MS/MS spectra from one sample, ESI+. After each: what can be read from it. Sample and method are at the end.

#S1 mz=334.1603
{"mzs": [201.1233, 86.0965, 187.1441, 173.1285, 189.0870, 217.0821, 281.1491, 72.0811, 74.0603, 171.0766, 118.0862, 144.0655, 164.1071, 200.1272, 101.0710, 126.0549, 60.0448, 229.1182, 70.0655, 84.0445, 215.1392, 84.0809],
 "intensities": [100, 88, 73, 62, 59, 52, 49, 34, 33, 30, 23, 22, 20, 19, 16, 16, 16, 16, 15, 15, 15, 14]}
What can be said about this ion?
Ion C13H24N3O7+, likely [M+H]+ of C13H23N3O7; structure open. Estimated probability 0.98. tR 30 s.
Peaks:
229.1182 C10H17N2O4+
217.0821 C8H13N2O5+
215.1392 C10H19N2O3+
201.1233 C9H17N2O3+
200.1272 C10H18NO3+
189.0870 C7H13N2O4+
187.1441 C9H19N2O2+
173.1285 C8H17N2O2+
171.0766 C7H11N2O3+
164.1071 C10H14NO+
144.0655 C6H10NO3+
126.0549 C6H8NO2+
118.0862 C5H12NO2+
101.0710 C4H9N2O+
86.0965 C5H12N+
84.0809 C5H10N+
84.0445 C4H6NO+
74.0603 C3H8NO+
72.0811 C4H10N+
70.0655 C4H8N+
60.0448 C2H6NO+

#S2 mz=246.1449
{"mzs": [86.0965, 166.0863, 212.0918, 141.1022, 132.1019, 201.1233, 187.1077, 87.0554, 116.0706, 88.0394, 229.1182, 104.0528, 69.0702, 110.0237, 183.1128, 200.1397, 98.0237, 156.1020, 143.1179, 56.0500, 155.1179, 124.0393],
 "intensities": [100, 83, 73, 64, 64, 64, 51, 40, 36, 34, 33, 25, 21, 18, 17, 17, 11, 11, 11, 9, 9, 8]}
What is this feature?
Composition C10H20N3O4+; not identified further. Estimated probability 1.00. tR 36 s.
Peaks:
229.1182 C10H17N2O4+ (NH3 lost)
201.1233 C9H17N2O3+ (CH3NO lost)
200.1397 C9H18N3O2+ (CH2O2 lost)
187.1077 C8H15N2O3+ (C2H5NO lost)
183.1128 C9H15N2O2+ (CH5NO2 lost)
166.0863 C9H12NO2+ (CH8N2O2 lost)
156.1020 C8H14NO2+ (C2H6N2O2 lost)
155.1179 C8H15N2O+ (C2H5NO3 lost)
143.1179 C7H15N2O+
141.1022 C7H13N2O+
132.1019 C6H14NO2+
124.0393 C6H6NO2+
116.0706 C5H10NO2+
110.0237 C5H4NO2+
98.0237 C4H4NO2+
88.0394 C3H6NO2+
87.0554 C3H7N2O+
86.0965 C5H12N+
69.0702 C5H9+
56.0500 C3H6N+

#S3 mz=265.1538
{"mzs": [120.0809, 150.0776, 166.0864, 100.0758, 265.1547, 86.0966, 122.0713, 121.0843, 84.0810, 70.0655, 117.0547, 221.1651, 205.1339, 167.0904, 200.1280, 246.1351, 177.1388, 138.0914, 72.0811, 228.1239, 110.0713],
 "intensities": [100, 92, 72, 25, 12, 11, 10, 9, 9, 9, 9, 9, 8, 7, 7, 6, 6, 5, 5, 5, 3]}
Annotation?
Ion C14H21N2O3+, likely [M+H]+ of C14H20N2O3; structure open. Class: Carboxylic acids and derivatives. Estimated probability 0.93. tR 34 s.
Peaks:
265.1547 C14H21N2O3+ precursor
221.1651 C13H21N2O+ (CO2 lost)
205.1339 C12H17N2O+ (C2H4O2 lost)
200.1280 C10H18NO3+ (C4H3N lost)
177.1388 C11H17N2+ (C3H4O3 lost)
166.0864 C9H12NO2+ (C5H9NO lost)
138.0914 C8H12NO+
120.0809 C8H10N+
117.0547 C5H9O3+
100.0758 C5H10NO+
86.0966 C5H12N+
84.0810 C5H10N+
72.0811 C4H10N+
70.0655 C4H8N+
Possible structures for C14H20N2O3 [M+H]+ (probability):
2-[(4-amino-2-methylbutanoyl)amino]-3-phenylpropanoic acid, CC(CCN)C(=O)NC(Cc1ccccc1)C(=O)O (6%)
2-(5-aminopentanoylamino)-3-phenylpropanoic acid, NCCCCC(=O)NC(Cc1ccccc1)C(=O)O (5%)
other (89%)

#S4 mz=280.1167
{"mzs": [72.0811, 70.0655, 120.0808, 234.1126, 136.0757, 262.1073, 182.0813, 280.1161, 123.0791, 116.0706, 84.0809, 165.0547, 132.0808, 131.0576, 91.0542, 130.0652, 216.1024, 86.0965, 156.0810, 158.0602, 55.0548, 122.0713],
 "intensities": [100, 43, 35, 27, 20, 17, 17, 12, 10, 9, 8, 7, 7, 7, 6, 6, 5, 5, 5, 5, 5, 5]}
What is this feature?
Composition C14H18NO5+; not identified further. Estimated probability 0.99. tR 35 s.
Peaks:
280.1161 C14H18NO5+ precursor
262.1073 C14H16NO4+ (H2O lost)
234.1126 C13H16NO3+ (CH2O2 lost)
216.1024 C13H14NO2+ (CH2O2 + H2O lost)
182.0813 C9H12NO3+ (C5H6O2 lost)
165.0547 C9H9O3+
158.0602 C10H8NO+
156.0810 C11H10N+
136.0757 C8H10NO+
132.0808 C9H10N+
130.0652 C9H8N+
120.0808 C8H10N+
116.0706 C5H10NO2+
91.0542 C7H7+
86.0965 C5H12N+
84.0809 C5H10N+
72.0811 C4H10N+
70.0655 C4H8N+
55.0548 C4H7+

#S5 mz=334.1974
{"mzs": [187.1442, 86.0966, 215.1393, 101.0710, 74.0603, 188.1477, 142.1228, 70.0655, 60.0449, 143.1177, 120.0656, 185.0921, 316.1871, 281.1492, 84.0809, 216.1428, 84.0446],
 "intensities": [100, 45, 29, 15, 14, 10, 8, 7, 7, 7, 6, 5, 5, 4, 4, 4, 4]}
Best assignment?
Ion C14H28N3O6+, likely [M+H]+ of C14H27N3O6; structure open. Estimated probability 0.97. tR 34 s.
Peaks:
316.1871 C14H26N3O5+ (H2O lost)
281.1492 C14H21N2O4+ (2 H2O + NH3 lost)
215.1393 C10H19N2O3+
187.1442 C9H19N2O2+
185.0921 C8H13N2O3+
143.1177 C7H15N2O+
142.1228 C8H16NO+
120.0656 C4H10NO3+
101.0710 C4H9N2O+
86.0966 C5H12N+
84.0809 C5H10N+
74.0603 C3H8NO+
70.0655 C4H8N+
60.0449 C2H6NO+
Possible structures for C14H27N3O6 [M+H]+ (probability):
Thr-Leu-Thr, CC(C)CC(NC(=O)C(N)C(C)O)C(=O)NC(C(=O)O)C(C)O (19%)
Thr-Ile-Thr, CCC(C)C(NC(=O)C(N)C(C)O)C(=O)NC(C(=O)O)C(C)O (11%)
other (70%)

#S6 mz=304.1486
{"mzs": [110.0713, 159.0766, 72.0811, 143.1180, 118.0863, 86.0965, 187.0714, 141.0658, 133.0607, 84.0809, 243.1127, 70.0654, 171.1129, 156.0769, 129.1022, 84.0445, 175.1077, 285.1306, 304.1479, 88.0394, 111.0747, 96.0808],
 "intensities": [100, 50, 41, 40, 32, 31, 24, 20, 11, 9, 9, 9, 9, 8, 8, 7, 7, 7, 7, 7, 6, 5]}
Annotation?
Ion C12H22N3O6+, likely [M+H]+ of C12H21N3O6; structure open. Estimated probability 0.99. tR 29 s.
Peaks:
304.1479 C12H22N3O6+ precursor
187.0714 C7H11N2O4+
175.1077 C7H15N2O3+
171.1129 C8H15N2O2+
159.0766 C6H11N2O3+
156.0769 C6H10N3O2+
143.1180 C7H15N2O+
141.0658 C6H9N2O2+
133.0607 C4H9N2O3+
129.1022 C6H13N2O+
118.0863 C5H12NO2+
110.0713 C5H8N3+
96.0808 C6H10N+
88.0394 C3H6NO2+
86.0965 C5H12N+
84.0809 C5H10N+
84.0445 C4H6NO+
72.0811 C4H10N+
70.0654 C4H8N+

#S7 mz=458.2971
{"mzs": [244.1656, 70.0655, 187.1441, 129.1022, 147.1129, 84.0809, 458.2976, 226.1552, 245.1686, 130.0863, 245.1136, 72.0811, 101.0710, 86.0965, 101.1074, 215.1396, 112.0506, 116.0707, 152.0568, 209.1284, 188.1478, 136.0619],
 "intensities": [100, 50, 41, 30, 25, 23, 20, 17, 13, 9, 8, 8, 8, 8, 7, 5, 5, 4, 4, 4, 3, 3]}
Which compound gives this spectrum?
Composition C21H40N5O6+; not identified further. Class: Polypeptides. Estimated probability 0.96. tR 29 s.
Peaks:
458.2976 C21H40N5O6+ precursor
245.1136 C10H17N2O5+
244.1656 C11H22N3O3+
226.1552 C11H20N3O2+
215.1396 C10H19N2O3+
187.1441 C9H19N2O2+
152.0568 C5H6N5O+
147.1129 C6H15N2O2+
130.0863 C6H12NO2+
129.1022 C6H13N2O+
116.0707 C5H10NO2+
112.0506 C4H6N3O+
101.1074 C5H13N2+
101.0710 C4H9N2O+
86.0965 C5H12N+
84.0809 C5H10N+
72.0811 C4H10N+
70.0655 C4H8N+

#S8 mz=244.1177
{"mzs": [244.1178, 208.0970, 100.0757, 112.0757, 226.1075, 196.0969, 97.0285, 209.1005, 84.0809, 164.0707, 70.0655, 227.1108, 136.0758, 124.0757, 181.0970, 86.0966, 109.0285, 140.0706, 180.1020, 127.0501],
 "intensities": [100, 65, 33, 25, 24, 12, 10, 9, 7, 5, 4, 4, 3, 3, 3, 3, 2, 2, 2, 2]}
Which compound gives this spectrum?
Composition C11H18NO5+; not identified further. Estimated probability 0.99. tR 32 s.
Peaks:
244.1178 C11H18NO5+ precursor
226.1075 C11H16NO4+ (H2O lost)
208.0970 C11H14NO3+ (2 H2O lost)
196.0969 C10H14NO3+ (CH4O2 lost)
164.0707 C9H10NO2+ (C2H8O3 lost)
136.0758 C8H10NO+
124.0757 C7H10NO+
112.0757 C6H10NO+
100.0757 C5H10NO+
97.0285 C5H5O2+
86.0966 C5H12N+
84.0809 C5H10N+
70.0655 C4H8N+
Possible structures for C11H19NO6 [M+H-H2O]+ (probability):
O=C1CCCCN1CC1(O)OC(CO)C(O)C1O (in silico) (9%)
O=C1CCCCN1CC1(O)OCC(O)C(O)C1O (in silico) (4%)
other (87%)

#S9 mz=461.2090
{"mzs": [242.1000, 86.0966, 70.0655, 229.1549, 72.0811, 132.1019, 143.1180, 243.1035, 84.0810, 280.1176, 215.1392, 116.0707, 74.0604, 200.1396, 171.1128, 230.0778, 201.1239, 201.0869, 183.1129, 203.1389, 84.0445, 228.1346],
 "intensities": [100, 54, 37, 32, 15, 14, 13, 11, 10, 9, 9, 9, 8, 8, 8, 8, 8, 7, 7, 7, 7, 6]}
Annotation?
Composition C18H34N2NaO10+; not identified further. Estimated probability 0.92. tR 39 s.
Peaks:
242.1000 C9H17NNaO5+
229.1549 C11H21N2O3+
215.1392 C10H19N2O3+
203.1389 C9H19N2O3+
201.1239 C9H17N2O3+
201.0869 C8H13N2O4+
183.1129 C9H15N2O2+
171.1128 C8H15N2O2+
143.1180 C7H15N2O+
132.1019 C6H14NO2+
116.0707 C5H10NO2+
86.0966 C5H12N+
84.0810 C5H10N+
84.0445 C4H6NO+
74.0604 C3H8NO+
72.0811 C4H10N+
70.0655 C4H8N+

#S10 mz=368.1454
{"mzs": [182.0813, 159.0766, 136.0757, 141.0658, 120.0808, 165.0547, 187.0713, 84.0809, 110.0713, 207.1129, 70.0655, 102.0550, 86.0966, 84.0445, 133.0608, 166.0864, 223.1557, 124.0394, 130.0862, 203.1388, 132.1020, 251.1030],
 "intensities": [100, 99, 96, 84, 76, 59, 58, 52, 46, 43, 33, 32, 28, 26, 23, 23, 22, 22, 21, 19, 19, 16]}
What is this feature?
Ion C16H22N3O7+, likely [M+H]+ of C16H21N3O7; structure open. Estimated probability 0.98. tR 35 s.
Peaks:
251.1030 C12H15N2O4+
223.1557 C13H21NO2+•
207.1129 C11H15N2O2+
187.0713 C7H11N2O4+
182.0813 C9H12NO3+
166.0864 C9H12NO2+
165.0547 C9H9O3+
159.0766 C6H11N2O3+
141.0658 C6H9N2O2+
136.0757 C8H10NO+
133.0608 C4H9N2O3+
132.1020 C6H14NO2+
130.0862 C6H12NO2+
124.0394 C6H6NO2+
120.0808 C8H10N+
110.0713 C5H8N3+
102.0550 C4H8NO2+
86.0966 C5H12N+
84.0809 C5H10N+
84.0445 C4H6NO+
70.0655 C4H8N+

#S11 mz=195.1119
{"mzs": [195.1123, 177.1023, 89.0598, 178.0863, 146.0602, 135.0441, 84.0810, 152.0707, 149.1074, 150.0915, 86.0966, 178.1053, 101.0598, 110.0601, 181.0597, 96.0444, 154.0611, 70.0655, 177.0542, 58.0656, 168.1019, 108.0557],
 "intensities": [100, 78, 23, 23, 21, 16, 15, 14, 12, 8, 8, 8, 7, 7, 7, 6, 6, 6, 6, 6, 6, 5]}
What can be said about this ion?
Best ion formula, uncertain: C10H15N2O2+. Estimated probability 0.78. tR 32 s.
Peaks:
195.1123 C10H15N2O2+ precursor
178.0863 C10H12NO2+ (NH3 lost)
177.1023 C10H13N2O+ (H2O lost)
168.1019 C9H14NO2+ (HCN lost)
152.0707 C8H10NO2+ (C2H5N lost)
150.0915 C9H12NO+ (CH3NO lost)
149.1074 C9H13N2+ (CH2O2 lost)
146.0602 C9H8NO+ (CH7NO lost)
135.0441 C8H7O2+ (C2H8N2 lost)
110.0601 C6H8NO+ (C4H7NO lost)
101.0598 C5H9O2+ (C5H6N2 lost)
96.0444 C5H6NO+ (C5H9NO lost)
86.0966 C5H12N+
84.0810 C5H10N+
70.0655 C4H8N+
58.0656 C3H8N+

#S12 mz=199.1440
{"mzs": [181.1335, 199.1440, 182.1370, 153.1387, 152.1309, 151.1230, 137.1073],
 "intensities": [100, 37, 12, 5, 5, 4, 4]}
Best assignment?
Best ion formula, uncertain: C10H19N2O2+. Estimated probability 0.85. tR 28 s.
Peaks:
199.1440 C10H19N2O2+ precursor
181.1335 C10H17N2O+ (H2O lost)
153.1387 C9H17N2+ (CH2O2 lost)

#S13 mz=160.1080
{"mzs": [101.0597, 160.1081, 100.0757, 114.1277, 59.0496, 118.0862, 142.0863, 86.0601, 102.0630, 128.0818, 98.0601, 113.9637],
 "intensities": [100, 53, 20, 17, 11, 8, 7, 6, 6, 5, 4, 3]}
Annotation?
Ion C6H14N3O2+, likely [M+H]+ of C6H13N3O2; structure open. Class: Carboxylic acids and derivatives. Estimated probability 0.96. tR 26 s.
Peaks:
160.1081 C6H14N3O2+ precursor
128.0818 C5H10N3O+ (CH4O lost)
118.0862 C5H12NO2+ (CH2N2 lost)
101.0597 C5H9O2+ (CH5N3 lost)
100.0757 C5H10NO+ (CH4N2O lost)
98.0601 C5H8NO+ (CH6N2O lost)
86.0601 C4H8NO+ (C2H6N2O lost)
59.0496 C3H7O+
Possible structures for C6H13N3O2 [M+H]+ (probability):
Guanidinobutyric acid methyl ester, COC(=O)CCCNC(=N)N (36%)
delta-guanidinovaleric acid, N=C(N)NCCCCC(=O)O (7%)
other (57%)

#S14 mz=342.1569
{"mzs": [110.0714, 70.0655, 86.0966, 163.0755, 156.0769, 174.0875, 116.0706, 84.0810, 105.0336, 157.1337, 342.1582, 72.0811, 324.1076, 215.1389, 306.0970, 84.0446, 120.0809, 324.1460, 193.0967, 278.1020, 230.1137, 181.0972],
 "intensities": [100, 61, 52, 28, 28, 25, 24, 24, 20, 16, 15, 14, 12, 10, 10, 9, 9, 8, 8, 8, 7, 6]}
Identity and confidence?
Composition C17H20N5O3+; not identified further. Estimated probability 0.99. tR 41 s.
Peaks:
342.1582 C17H20N5O3+ precursor
324.1460 C17H18N5O2+ (H2O lost)
193.0967 C10H13N2O2+
181.0972 C9H13N2O2+
174.0875 C6H12N3O3+
163.0755 C10H11O2+
156.0769 C6H10N3O2+
120.0809 C8H10N+
116.0706 C5H10NO2+
110.0714 C5H8N3+
105.0336 C7H5O+
86.0966 C5H12N+
84.0810 C5H10N+
84.0446 C4H6NO+
72.0811 C4H10N+
70.0655 C4H8N+

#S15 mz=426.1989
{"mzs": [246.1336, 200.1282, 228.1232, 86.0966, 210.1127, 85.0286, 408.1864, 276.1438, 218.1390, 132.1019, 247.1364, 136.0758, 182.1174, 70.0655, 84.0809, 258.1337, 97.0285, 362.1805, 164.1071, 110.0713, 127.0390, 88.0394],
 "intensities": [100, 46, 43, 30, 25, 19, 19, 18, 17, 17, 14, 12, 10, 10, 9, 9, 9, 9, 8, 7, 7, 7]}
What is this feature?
Ion C17H32NO11+, likely [M+H]+ of C17H31NO11; structure open. Estimated probability 0.92. tR 26 s.
Peaks:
408.1864 C17H30NO10+ (H2O lost)
362.1805 C16H28NO8+ (CH2O2 + H2O lost)
276.1438 C12H22NO6+
258.1337 C12H20NO5+
246.1336 C11H20NO5+
228.1232 C11H18NO4+
218.1390 C10H20NO4+
210.1127 C11H16NO3+
200.1282 C10H18NO3+
182.1174 C10H16NO2+
164.1071 C10H14NO+
136.0758 C8H10NO+
132.1019 C6H14NO2+
127.0390 C6H7O3+
97.0285 C5H5O2+
88.0394 C3H6NO2+
86.0966 C5H12N+
85.0286 C4H5O2+
84.0809 C5H10N+
70.0655 C4H8N+

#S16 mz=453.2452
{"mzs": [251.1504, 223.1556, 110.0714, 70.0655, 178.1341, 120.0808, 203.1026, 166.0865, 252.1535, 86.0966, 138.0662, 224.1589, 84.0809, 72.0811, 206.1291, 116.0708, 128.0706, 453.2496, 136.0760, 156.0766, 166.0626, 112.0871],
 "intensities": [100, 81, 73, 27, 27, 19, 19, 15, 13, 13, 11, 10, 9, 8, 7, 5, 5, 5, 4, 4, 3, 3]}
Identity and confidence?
Ion C20H33N6O6+, likely [M+H]+ of C20H32N6O6; structure open. Class: Polypeptides. Estimated probability 0.98. tR 33 s.
Peaks:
453.2496 C20H33N6O6+ precursor
223.1556 C11H19N4O+
206.1291 C11H16N3O+
203.1026 C8H15N2O4+
178.1341 C10H16N3+
166.0865 C9H12NO2+
138.0662 C6H8N3O+
136.0760 C8H10NO+
128.0706 C6H10NO2+
120.0808 C8H10N+
116.0708 C5H10NO2+
110.0714 C5H8N3+
86.0966 C5H12N+
84.0809 C5H10N+
72.0811 C4H10N+
70.0655 C4H8N+

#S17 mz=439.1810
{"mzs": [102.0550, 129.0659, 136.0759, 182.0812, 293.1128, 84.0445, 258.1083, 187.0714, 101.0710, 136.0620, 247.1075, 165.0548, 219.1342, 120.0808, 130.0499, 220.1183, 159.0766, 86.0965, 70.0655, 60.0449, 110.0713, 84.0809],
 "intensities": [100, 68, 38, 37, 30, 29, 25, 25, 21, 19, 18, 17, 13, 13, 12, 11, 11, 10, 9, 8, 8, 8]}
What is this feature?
Ion C19H27N4O8+, likely [M+H]+ of C19H26N4O8; structure open. Estimated probability 0.94. tR 35 s.
Peaks:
293.1128 C14H17N2O5+
258.1083 C10H16N3O5+
247.1075 C13H15N2O3+
220.1183 C9H18NO5+
219.1342 C9H19N2O4+
187.0714 C7H11N2O4+
182.0812 C9H12NO3+
165.0548 C9H9O3+
159.0766 C6H11N2O3+
136.0759 C8H10NO+
130.0499 C5H8NO3+
129.0659 C5H9N2O2+
120.0808 C8H10N+
110.0713 C5H8N3+
102.0550 C4H8NO2+
101.0710 C4H9N2O+
86.0965 C5H12N+
84.0809 C5H10N+
84.0445 C4H6NO+
70.0655 C4H8N+
60.0449 C2H6NO+

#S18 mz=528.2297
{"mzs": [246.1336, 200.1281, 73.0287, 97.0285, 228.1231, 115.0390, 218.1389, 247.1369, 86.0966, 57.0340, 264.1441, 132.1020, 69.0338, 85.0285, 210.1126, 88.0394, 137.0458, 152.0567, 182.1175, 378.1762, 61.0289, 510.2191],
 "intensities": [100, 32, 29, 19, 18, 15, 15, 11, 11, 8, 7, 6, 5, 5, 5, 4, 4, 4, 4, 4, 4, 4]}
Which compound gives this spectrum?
Composition C21H38NO14+; not identified further. Estimated probability 0.90. tR 26 s.
Peaks:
378.1762 C16H28NO9+
264.1441 C11H22NO6+
246.1336 C11H20NO5+
228.1231 C11H18NO4+
218.1389 C10H20NO4+
210.1126 C11H16NO3+
200.1281 C10H18NO3+
182.1175 C10H16NO2+
132.1020 C6H14NO2+
115.0390 C5H7O3+
97.0285 C5H5O2+
88.0394 C3H6NO2+
86.0966 C5H12N+
85.0285 C4H5O2+
73.0287 C3H5O2+
69.0338 C4H5O+
57.0340 C3H5O+

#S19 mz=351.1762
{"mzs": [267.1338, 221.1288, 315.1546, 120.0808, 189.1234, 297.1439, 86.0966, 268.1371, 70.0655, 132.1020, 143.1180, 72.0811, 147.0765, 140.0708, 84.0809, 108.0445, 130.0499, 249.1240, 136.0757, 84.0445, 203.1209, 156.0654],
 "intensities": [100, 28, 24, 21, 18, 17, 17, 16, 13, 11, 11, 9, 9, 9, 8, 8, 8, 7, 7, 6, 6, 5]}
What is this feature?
Ion C14H27N2O8+, likely [M+H]+ of C14H26N2O8; structure open. Estimated probability 0.86. tR 38 s.
Peaks:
315.1546 C14H23N2O6+ (2 H2O lost)
297.1439 C14H21N2O5+ (3 H2O lost)
267.1338 C13H19N2O4+ (CH8O4 lost)
249.1240 C13H17N2O3+
221.1288 C12H17N2O2+
189.1234 C8H17N2O3+
156.0654 C7H10NO3+
147.0765 C5H11N2O3+
143.1180 C7H15N2O+
140.0708 C7H10NO2+
136.0757 C8H10NO+
132.1020 C6H14NO2+
130.0499 C5H8NO3+
120.0808 C8H10N+
108.0445 C6H6NO+
86.0966 C5H12N+
84.0809 C5H10N+
84.0445 C4H6NO+
72.0811 C4H10N+
70.0655 C4H8N+
Possible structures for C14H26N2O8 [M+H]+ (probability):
CC(C)CC(NC(=O)CNCC(=O)C(O)C(O)C(O)CO)C(=O)O (in silico) (10%)
CCC(C)C(NC(=O)CNCC(=O)C(O)C(O)C(O)CO)C(=O)O (in silico) (3%)
other (87%)

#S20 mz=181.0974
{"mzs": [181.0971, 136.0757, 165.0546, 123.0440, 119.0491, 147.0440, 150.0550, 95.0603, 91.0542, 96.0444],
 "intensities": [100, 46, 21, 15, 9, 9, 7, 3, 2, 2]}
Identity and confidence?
Composition C9H13N2O2+; not identified further. Estimated probability 1.00. tR 27 s.
Peaks:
181.0971 C9H13N2O2+ precursor
150.0550 C8H8NO2+ (CH5N lost)
136.0757 C8H10NO+ (CH3NO lost)
123.0440 C7H7O2+ (C2H6N2 lost)
119.0491 C8H7O+ (CH6N2O lost)
96.0444 C5H6NO+ (C4H7NO lost)
95.0603 C5H7N2+ (C4H6O2 lost)
91.0542 C7H7+ (C2H6N2O2 lost)

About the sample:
Organism or sample type: Mus musculus
MS platform: QExactive
Run details: time: 1 week; strain: DBA/2J; material: feces
Title: Mouse Paroxetine administration
